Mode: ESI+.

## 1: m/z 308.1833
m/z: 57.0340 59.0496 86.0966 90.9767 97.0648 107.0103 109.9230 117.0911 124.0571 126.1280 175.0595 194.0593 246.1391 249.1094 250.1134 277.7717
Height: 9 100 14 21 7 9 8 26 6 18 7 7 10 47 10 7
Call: Composition C15H27NNaO4+; not identified further. Another ion of the same compound would help confirm this. (p = 0.98). Elutes at 186 s.
Annotated peaks: 57.0340: C3H5O+; 59.0496: C3H7O+; 86.0966: C5H12N+; 97.0648: C6H9O+; 107.0103: C4H4NaO2+; 117.0911: C6H13O2+; 126.1280: C8H16N+; 249.1094: C12H18NaO4+

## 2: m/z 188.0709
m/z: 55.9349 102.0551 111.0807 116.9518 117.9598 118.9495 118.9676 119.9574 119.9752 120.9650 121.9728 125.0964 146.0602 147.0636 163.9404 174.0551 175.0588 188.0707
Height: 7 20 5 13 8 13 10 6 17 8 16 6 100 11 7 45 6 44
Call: Composition C11H10NO2+; not identified further. (p = 0.92). Elutes at 208 s.
Annotated peaks: 146.0602: C9H8NO+; 174.0551: C10H8NO2+; 188.0707: C11H10NO2+ (precursor)

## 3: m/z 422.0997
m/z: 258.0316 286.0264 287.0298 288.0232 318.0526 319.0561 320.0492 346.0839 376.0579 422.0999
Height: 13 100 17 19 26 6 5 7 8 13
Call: O-Des[2-aminoethyl]-O-carboxymethyl dehydroamlodipine, CCOC(=O)c1c(COCC(=O)O)nc(C)c(C(=O)OC)c1-c1ccccc1Cl; C20H20ClNO7, [M+H]+. No standard was run. (p = 0.92). Elutes at 254 s.
Structure candidates for C20H20ClNO7 [M+H]+, most likely first: O-Des[2-aminoethyl]-O-carboxymethyl dehydroamlodipine, CCOC(=O)c1c(COCC(=O)O)nc(C)c(C(=O)OC)c1-c1ccccc1Cl, p=92%; something else, p=8%
Annotated peaks: 258.0316: C14H9ClNO2+; 286.0264: C15H9ClNO3+; 318.0526: C16H13ClNO4+; 346.0839: C18H17ClNO4+; 376.0579: C18H15ClNO6+; 422.0999: C20H21ClNO7+ (precursor)

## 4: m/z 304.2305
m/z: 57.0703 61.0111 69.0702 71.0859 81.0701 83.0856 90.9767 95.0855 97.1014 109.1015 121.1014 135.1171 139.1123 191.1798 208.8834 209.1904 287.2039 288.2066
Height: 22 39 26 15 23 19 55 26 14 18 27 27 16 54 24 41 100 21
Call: Composition C16H34NO2S+; not identified further. (p = 0.92). Elutes at 275 s.
Annotated peaks: 57.0703: C4H9+; 61.0111: C2H5S+; 69.0702: C5H9+; 71.0859: C5H11+; 81.0701: C6H9+; 83.0856: C6H11+; 95.0855: C7H11+; 97.1014: C7H13+; 109.1015: C8H13+; 121.1014: C9H13+; 135.1171: C10H15+; 139.1123: C9H15O+; 191.1798: C14H23+; 209.1904: C14H25O+; 287.2039: C16H31O2S+

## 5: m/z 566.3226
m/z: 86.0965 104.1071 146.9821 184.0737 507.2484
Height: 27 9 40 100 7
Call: Composition C28H50NNaO7P+; not identified further. (p = 0.95). Elutes at 301 s.
Annotated peaks: 86.0965: C5H12N+; 104.1071: C5H14NO+; 146.9821: C2H5NaO4P+; 507.2484: C25H41NaO7P+

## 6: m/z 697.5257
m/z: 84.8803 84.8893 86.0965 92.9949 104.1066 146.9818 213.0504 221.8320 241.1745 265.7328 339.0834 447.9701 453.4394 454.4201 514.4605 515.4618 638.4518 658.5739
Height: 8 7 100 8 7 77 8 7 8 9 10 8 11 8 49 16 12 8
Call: [M+Na]+ of SM 32:1;O2, C37H75N2O6P. (p = 0.92). Elutes at 363 s.
Annotated peaks: 86.0965: C5H12N+; 92.9949: C3H2NaO2+; 104.1066: C5H14NO+; 146.9818: C2H5NaO4P+; 514.4605: C32H61NNaO2+; 638.4518: C34H66NNaO6P+

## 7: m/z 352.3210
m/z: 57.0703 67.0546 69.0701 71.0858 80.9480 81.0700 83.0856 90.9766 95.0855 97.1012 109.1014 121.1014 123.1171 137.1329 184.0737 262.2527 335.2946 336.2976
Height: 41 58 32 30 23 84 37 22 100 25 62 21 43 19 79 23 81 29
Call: Best formula C22H41NO2 as [M+H]+; not identified further. Elutes at 380 s.
Annotated peaks: 57.0703: C4H9+; 67.0546: C5H7+; 69.0701: C5H9+; 71.0858: C5H11+; 81.0700: C6H9+; 83.0856: C6H11+; 95.0855: C7H11+; 97.1012: C7H13+; 109.1014: C8H13+; 121.1014: C9H13+; 123.1171: C9H15+; 137.1329: C10H17+; 262.2527: C18H32N+; 335.2946: C22H39O2+

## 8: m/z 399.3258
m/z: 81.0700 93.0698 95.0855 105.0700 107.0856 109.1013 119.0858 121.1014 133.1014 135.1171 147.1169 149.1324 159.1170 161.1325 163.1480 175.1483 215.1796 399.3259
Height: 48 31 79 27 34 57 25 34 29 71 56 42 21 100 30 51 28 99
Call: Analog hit: ChenoDeoxyCholic acid | CC(CCC(=O)O)C1CCC2C3C(O)CC4CC(O)CCC4(C)C3CCC12C | [M+H-2H2O]+ | delta +42.0470 | +C3H6. That gives C27H43O2+. The formula is firmer than the structure. Elutes at 384 s.
Annotated peaks: 81.0700: C6H9+; 93.0698: C7H9+; 95.0855: C7H11+; 105.0700: C8H9+; 107.0856: C8H11+; 109.1013: C8H13+; 119.0858: C9H11+; 121.1014: C9H13+; 133.1014: C10H13+; 135.1171: C10H15+; 147.1169: C11H15+; 149.1324: C11H17+; 159.1170: C12H15+; 161.1325: C12H17+; 163.1480: C12H19+; 175.1483: C13H19+; 215.1796: C16H23+; 399.3259: C27H43O2+ (precursor)

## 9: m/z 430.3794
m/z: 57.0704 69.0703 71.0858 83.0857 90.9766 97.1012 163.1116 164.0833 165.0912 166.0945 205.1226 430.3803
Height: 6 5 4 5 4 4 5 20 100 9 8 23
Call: Formula C29H50O2, ion [M]+. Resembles alpha-Tocopherol (Cc1c(C)c2c(c(C)c1O)CCC(C)(CCCC(C)CCCC(C)CCCC(C)C)O2) but not peak for peak; possibly an isomer. Chain isomers are possible. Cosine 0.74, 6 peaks. Elutes at 395 s.
Annotated peaks: 163.1116: C11H15O+; 165.0912: C10H13O2+; 205.1226: C13H17O2+; 430.3803: C29H50O2+ (precursor)

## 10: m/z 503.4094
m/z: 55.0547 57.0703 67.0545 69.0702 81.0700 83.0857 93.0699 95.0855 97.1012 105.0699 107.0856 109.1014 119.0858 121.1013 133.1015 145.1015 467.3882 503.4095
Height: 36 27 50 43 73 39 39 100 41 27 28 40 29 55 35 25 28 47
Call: Composition C32H55O4+; not identified further. (p = 0.95). Elutes at 413 s.
Annotated peaks: 55.0547: C4H7+; 57.0703: C4H9+; 67.0545: C5H7+; 69.0702: C5H9+; 81.0700: C6H9+; 83.0857: C6H11+; 93.0699: C7H9+; 95.0855: C7H11+; 97.1012: C7H13+; 105.0699: C8H9+; 107.0856: C8H11+; 109.1014: C8H13+; 119.0858: C9H11+; 121.1013: C9H13+; 133.1015: C10H13+; 145.1015: C11H13+; 467.3882: C32H51O2+; 503.4095: C32H55O4+ (precursor)

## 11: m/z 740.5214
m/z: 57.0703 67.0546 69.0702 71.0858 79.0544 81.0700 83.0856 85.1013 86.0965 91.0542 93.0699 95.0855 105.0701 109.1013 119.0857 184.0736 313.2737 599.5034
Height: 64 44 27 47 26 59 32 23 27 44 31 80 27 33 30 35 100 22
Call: Composition C41H75NO8P+; not identified further. Class: Glycerophospholipids. (p = 1.00). Elutes at 414 s.
Annotated peaks: 57.0703: C4H9+; 67.0546: C5H7+; 69.0702: C5H9+; 71.0858: C5H11+; 79.0544: C6H7+; 81.0700: C6H9+; 83.0856: C6H11+; 85.1013: C6H13+; 86.0965: C5H12N+; 91.0542: C7H7+; 93.0699: C7H9+; 95.0855: C7H11+; 105.0701: C8H9+; 109.1013: C8H13+; 119.0857: C9H11+; 184.0736: C5H15NO4P+; 313.2737: C19H37O3+; 599.5034: C39H67O4+

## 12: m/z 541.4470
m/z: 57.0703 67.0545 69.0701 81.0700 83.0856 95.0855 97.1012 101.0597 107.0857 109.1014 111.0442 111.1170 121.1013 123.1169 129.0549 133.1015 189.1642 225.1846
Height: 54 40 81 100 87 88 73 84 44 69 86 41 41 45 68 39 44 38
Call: Best ion formula, uncertain: C32H61O6+. Another ion of the same compound would help confirm this. (p = 0.86). Elutes at 422 s.
Annotated peaks: 57.0703: C4H9+; 67.0545: C5H7+; 69.0701: C5H9+; 81.0700: C6H9+; 83.0856: C6H11+; 95.0855: C7H11+; 97.1012: C7H13+; 101.0597: C5H9O2+; 107.0857: C8H11+; 109.1014: C8H13+; 111.0442: C6H7O2+; 111.1170: C8H15+; 121.1013: C9H13+; 123.1169: C9H15+; 129.0549: C6H9O3+; 133.1015: C10H13+; 189.1642: C14H21+; 225.1846: C14H25O2+

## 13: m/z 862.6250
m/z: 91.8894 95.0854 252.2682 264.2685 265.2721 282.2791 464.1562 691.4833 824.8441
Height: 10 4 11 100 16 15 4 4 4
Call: Likely formula C46H87NO13 ([M+H]+, ion C46H88NO13+). (p = 1.00). Elutes at 494 s.
Annotated peaks: 95.0854: C7H11+; 252.2682: C17H34N+; 264.2685: C18H34N+; 282.2791: C18H36NO+

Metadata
Sample origin: Homo sapiens
Instrument: Q Exactive
Study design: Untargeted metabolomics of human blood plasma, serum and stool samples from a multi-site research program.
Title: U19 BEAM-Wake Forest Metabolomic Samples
